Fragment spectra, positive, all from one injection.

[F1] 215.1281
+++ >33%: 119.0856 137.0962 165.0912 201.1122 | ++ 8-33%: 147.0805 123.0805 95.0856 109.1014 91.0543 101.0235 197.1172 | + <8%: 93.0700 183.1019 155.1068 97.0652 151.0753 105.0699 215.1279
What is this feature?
C11H19O4+; most likely C11H18O4 as [M+H]+. No structure assigned. Confidence 0.99. RT = 411 s.
Assigned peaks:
- 91.0543: C7H7+
- 93.0700: C7H9+
- 95.0856: C7H11+
- 97.0652: C6H9O+
- 101.0235: C4H5O3+
- 109.1014: C8H13+
- 119.0856: C9H11+ loss of C2H8O4
- 123.0805: C8H11O+ loss of C3H8O3
- 137.0962: C9H13O+ loss of C2H6O3
- 147.0805: C10H11O+ loss of CH8O3
- 151.0753: C9H11O2+ loss of C2H8O2
- 155.1068: C9H15O2+ loss of C2H4O2
- 165.0912: C10H13O2+ loss of CH6O2
- 183.1019: C10H15O3+ loss of CH4O
- 197.1172: C11H17O3+ loss of H2O
- 201.1122: C10H17O4+ loss of CH2
- 215.1279: C11H19O4+ precursor
Possible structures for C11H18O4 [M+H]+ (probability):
- 3-cyclohexyl-4-methoxy-4-oxobutanoic acid, COC(=O)C(CC(=O)O)C1CCCCC1, p=0.08
- 2-(cyclohexylmethyl)-3-methoxy-3-oxopropanoic acid, COC(=O)C(CC1CCCCC1)C(=O)O, p=0.04
- not listed, p=0.88

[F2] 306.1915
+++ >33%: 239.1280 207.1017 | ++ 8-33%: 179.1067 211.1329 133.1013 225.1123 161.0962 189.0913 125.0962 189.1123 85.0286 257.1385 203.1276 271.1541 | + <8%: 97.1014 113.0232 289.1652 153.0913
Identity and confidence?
C14H28NO6+; most likely C14H24O6 as [M+NH4]+. No structure assigned. Confidence 0.99. RT = 416 s.
Assigned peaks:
- 85.0286: C4H5O2+
- 97.1014: C7H13+
- 113.0232: C5H5O3+
- 125.0962: C8H13O+
- 133.1013: C10H13+
- 153.0913: C9H13O2+
- 161.0962: C11H13O+
- 179.1067: C11H15O2+
- 189.0913: C12H13O2+
- 189.1123: C9H17O4+
- 203.1276: C10H19O4+
- 207.1017: C12H15O3+ loss of C2H13NO3
- 211.1329: C12H19O3+ loss of C2H9NO3
- 225.1123: C12H17O4+ loss of C2H11NO2
- 239.1280: C13H19O4+ loss of CH9NO2
- 257.1385: C13H21O5+ loss of CH7NO
- 271.1541: C14H23O5+ loss of H2O + NH3
- 289.1652: C14H25O6+ loss of NH3

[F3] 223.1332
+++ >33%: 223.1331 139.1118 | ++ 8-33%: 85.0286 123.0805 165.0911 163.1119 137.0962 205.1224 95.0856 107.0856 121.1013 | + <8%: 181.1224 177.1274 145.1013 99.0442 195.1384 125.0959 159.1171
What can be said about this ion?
Composition C13H19O3+; not identified further. Confidence 1.00. RT = 418 s.
Assigned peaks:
- 85.0286: C4H5O2+
- 95.0856: C7H11+
- 99.0442: C5H7O2+
- 107.0856: C8H11+
- 123.0805: C8H11O+
- 125.0959: C8H13O+ loss of C5H6O2
- 137.0962: C9H13O+ loss of C4H6O2
- 139.1118: C9H15O+ loss of C4H4O2
- 145.1013: C11H13+ loss of C2H6O3
- 159.1171: C12H15+ loss of CH2O2 + H2O
- 163.1119: C11H15O+ loss of C2H4O2
- 165.0911: C10H13O2+ loss of C3H6O
- 177.1274: C12H17O+ loss of CH2O2
- 181.1224: C11H17O2+ loss of C2H2O
- 195.1384: C12H19O2+ loss of CO
- 205.1224: C13H17O2+ loss of H2O
- 223.1331: C13H19O3+ precursor

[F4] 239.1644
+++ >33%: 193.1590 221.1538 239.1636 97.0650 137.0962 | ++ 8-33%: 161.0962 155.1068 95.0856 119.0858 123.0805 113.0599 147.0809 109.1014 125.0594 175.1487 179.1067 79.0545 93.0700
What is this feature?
Composition C14H23O3+; not identified further. Confidence 1.00. RT = 419 s.
Assigned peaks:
- 79.0545: C6H7+
- 93.0700: C7H9+
- 95.0856: C7H11+
- 97.0650: C6H9O+
- 109.1014: C8H13+
- 113.0599: C6H9O2+
- 119.0858: C9H11+
- 123.0805: C8H11O+
- 125.0594: C7H9O2+
- 137.0962: C9H13O+
- 155.1068: C9H15O2+ loss of C5H8O
- 161.0962: C11H13O+ loss of C3H10O2
- 175.1487: C13H19+ loss of CH2O2 + H2O
- 179.1067: C11H15O2+ loss of C3H8O
- 193.1590: C13H21O+ loss of CH2O2
- 221.1538: C14H21O2+ loss of H2O
- 239.1636: C14H23O3+ precursor

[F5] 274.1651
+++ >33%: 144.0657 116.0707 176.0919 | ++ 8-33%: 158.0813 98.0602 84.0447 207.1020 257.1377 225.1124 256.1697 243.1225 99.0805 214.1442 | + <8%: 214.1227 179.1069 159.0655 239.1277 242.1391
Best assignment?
Composition C13H24NO5+; not identified further. Likely class: Carboxylic acids and derivatives. Confidence 1.00. RT = 420 s.
Assigned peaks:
- 84.0447: C4H6NO+
- 98.0602: C5H8NO+
- 99.0805: C6H11O+
- 116.0707: C5H10NO2+
- 144.0657: C6H10NO3+
- 158.0813: C7H12NO3+
- 159.0655: C7H11O4+
- 176.0919: C7H14NO4+ loss of C6H10O
- 179.1069: C11H15O2+ loss of C2H9NO3
- 207.1020: C12H15O3+ loss of CH9NO2
- 214.1442: C11H20NO3+ loss of C2H4O2
- 225.1124: C12H17O4+ loss of CH7NO
- 239.1277: C13H19O4+ loss of H2O + NH3
- 242.1391: C12H20NO4+ loss of CH4O
- 243.1225: C12H19O5+ loss of CH5N
- 257.1377: C13H21O5+ loss of NH3

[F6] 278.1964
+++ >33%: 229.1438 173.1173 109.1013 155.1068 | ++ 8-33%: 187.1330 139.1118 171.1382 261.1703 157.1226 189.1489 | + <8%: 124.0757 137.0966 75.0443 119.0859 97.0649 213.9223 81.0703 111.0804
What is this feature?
C13H28NO5+; most likely C13H24O5 as [M+NH4]+. No structure assigned. Confidence 0.96. RT = 420 s.
Assigned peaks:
- 75.0443: C3H7O2+
- 81.0703: C6H9+
- 97.0649: C6H9O+
- 109.1013: C8H13+
- 111.0804: C7H11O+
- 119.0859: C9H11+
- 137.0966: C9H13O+
- 139.1118: C9H15O+
- 157.1226: C9H17O2+
- 171.1382: C10H19O2+
- 173.1173: C9H17O3+
- 187.1330: C10H19O3+ loss of C3H9NO2
- 189.1489: C10H21O3+ loss of C3H7NO2
- 229.1438: C12H21O4+ loss of CH7NO
- 261.1703: C13H25O5+ loss of NH3

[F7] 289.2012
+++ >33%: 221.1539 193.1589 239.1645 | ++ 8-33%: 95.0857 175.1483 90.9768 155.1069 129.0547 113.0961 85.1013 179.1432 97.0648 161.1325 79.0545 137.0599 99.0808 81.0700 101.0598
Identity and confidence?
C15H29O5+; most likely C15H28O5 as [M+H]+. No structure assigned. Confidence 1.00. RT = 421 s.
Assigned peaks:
- 79.0545: C6H7+
- 81.0700: C6H9+
- 85.1013: C6H13+
- 95.0857: C7H11+
- 97.0648: C6H9O+
- 99.0808: C6H11O+
- 101.0598: C5H9O2+
- 113.0961: C7H13O+
- 129.0547: C6H9O3+
- 137.0599: C8H9O2+
- 155.1069: C9H15O2+
- 161.1325: C12H17+
- 175.1483: C13H19+
- 179.1432: C12H19O+
- 193.1589: C13H21O+ loss of C2H8O4
- 221.1539: C14H21O2+ loss of CH8O3
- 239.1645: C14H23O3+ loss of CH6O2

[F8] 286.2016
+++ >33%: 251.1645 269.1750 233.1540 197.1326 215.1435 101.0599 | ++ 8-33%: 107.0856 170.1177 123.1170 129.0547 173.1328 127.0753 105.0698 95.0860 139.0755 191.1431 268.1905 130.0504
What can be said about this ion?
Composition C15H28NO4+; not identified further. Confidence 1.00. RT = 421 s.
Assigned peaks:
- 95.0860: C7H11+
- 101.0599: C5H9O2+
- 105.0698: C8H9+
- 107.0856: C8H11+
- 123.1170: C9H15+
- 127.0753: C7H11O2+
- 129.0547: C6H9O3+
- 139.0755: C8H11O2+
- 170.1177: C9H16NO2+
- 173.1328: C13H17+
- 191.1431: C13H19O+ loss of C2H9NO3
- 197.1326: C15H17+ loss of H11NO4
- 215.1435: C15H19O+ loss of H9NO3
- 233.1540: C15H21O2+ loss of 2 H2O + NH3
- 251.1645: C15H23O3+ loss of H2O + NH3
- 268.1905: C15H26NO3+ loss of H2O
- 269.1750: C15H25O4+ loss of NH3

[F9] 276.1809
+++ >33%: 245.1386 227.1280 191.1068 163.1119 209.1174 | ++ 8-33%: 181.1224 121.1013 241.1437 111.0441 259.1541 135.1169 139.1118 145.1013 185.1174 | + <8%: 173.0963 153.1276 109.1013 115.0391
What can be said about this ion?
C13H26NO5+; most likely C13H22O5 as [M+NH4]+. No structure assigned. Confidence 0.97. RT = 422 s.
Assigned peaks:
- 109.1013: C8H13+
- 111.0441: C6H7O2+
- 115.0391: C5H7O3+
- 135.1169: C10H15+
- 139.1118: C9H15O+
- 145.1013: C11H13+
- 153.1276: C10H17O+
- 163.1119: C11H15O+
- 173.0963: C12H13O+
- 181.1224: C11H17O2+ loss of C2H9NO3
- 185.1174: C10H17O3+ loss of C3H9NO2
- 191.1068: C12H15O2+ loss of CH11NO3
- 209.1174: C12H17O3+ loss of CH9NO2
- 227.1280: C12H19O4+ loss of CH7NO
- 241.1437: C13H21O4+ loss of H2O + NH3
- 245.1386: C12H21O5+ loss of CH5N
- 259.1541: C13H23O5+ loss of NH3

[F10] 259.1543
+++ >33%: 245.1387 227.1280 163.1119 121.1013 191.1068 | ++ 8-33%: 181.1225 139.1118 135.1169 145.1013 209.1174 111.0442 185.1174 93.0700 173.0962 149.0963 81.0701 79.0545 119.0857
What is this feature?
C13H23O5+; most likely C13H22O5 as [M+H]+. No structure assigned. Confidence 0.96. RT = 422 s.
Assigned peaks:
- 79.0545: C6H7+
- 81.0701: C6H9+
- 93.0700: C7H9+
- 111.0442: C6H7O2+
- 119.0857: C9H11+
- 135.1169: C10H15+
- 139.1118: C9H15O+
- 145.1013: C11H13+
- 149.0963: C10H13O+
- 163.1119: C11H15O+ loss of C2H8O4
- 173.0962: C12H13O+ loss of CH10O4
- 181.1225: C11H17O2+ loss of C2H6O3
- 185.1174: C10H17O3+ loss of C3H6O2
- 191.1068: C12H15O2+ loss of CH8O3
- 209.1174: C12H17O3+ loss of CH6O2
- 227.1280: C12H19O4+ loss of CH4O
- 245.1387: C12H21O5+ loss of CH2

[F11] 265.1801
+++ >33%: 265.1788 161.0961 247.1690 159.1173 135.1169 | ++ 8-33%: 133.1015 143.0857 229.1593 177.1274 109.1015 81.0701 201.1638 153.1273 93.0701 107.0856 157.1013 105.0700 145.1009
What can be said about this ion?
Composition C16H25O3+; not identified further. Confidence 1.00. RT = 422 s.
Assigned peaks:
- 81.0701: C6H9+
- 93.0701: C7H9+
- 105.0700: C8H9+
- 107.0856: C8H11+
- 109.1015: C8H13+
- 133.1015: C10H13+
- 135.1169: C10H15+
- 143.0857: C11H11+
- 145.1009: C11H13+
- 153.1273: C10H17O+
- 159.1173: C12H15+
- 161.0961: C11H13O+
- 177.1274: C12H17O+ loss of C4H8O2
- 201.1638: C15H21+ loss of CH2O2 + H2O
- 229.1593: C16H21O+ loss of 2 H2O
- 247.1690: C16H23O2+ loss of H2O
- 265.1788: C16H25O3+ precursor

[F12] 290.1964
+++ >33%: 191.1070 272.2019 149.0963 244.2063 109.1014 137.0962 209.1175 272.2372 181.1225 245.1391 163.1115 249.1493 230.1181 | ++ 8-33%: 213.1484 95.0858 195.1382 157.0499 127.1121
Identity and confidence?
C14H28NO5+; most likely C14H24O5 as [M+NH4]+. No structure assigned. Confidence 0.99. RT = 423 s.
Assigned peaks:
- 95.0858: C7H11+
- 109.1014: C8H13+
- 127.1121: C8H15O+
- 137.0962: C9H13O+
- 149.0963: C10H13O+
- 157.0499: C7H9O4+
- 163.1115: C11H15O+
- 181.1225: C11H17O2+
- 191.1070: C12H15O2+ loss of C2H13NO3
- 195.1382: C12H19O2+ loss of C2H9NO3
- 209.1175: C12H17O3+ loss of C2H11NO2
- 213.1484: C12H21O3+ loss of C2H7NO2
- 245.1391: C12H21O5+ loss of C2H7N

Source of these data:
Acquired on: Q Exactive
Preparation in this study: Dissolved organic matter, solid-phase extracted (PPL); LC-MS/MS on Q Exactive, positive mode.
Material: dissolved organic matter
Method: Q Exactive, positive mode, MS2
Study: DOM Interlab-LCMS Lab1
Tags: DOM, Interlab compariso
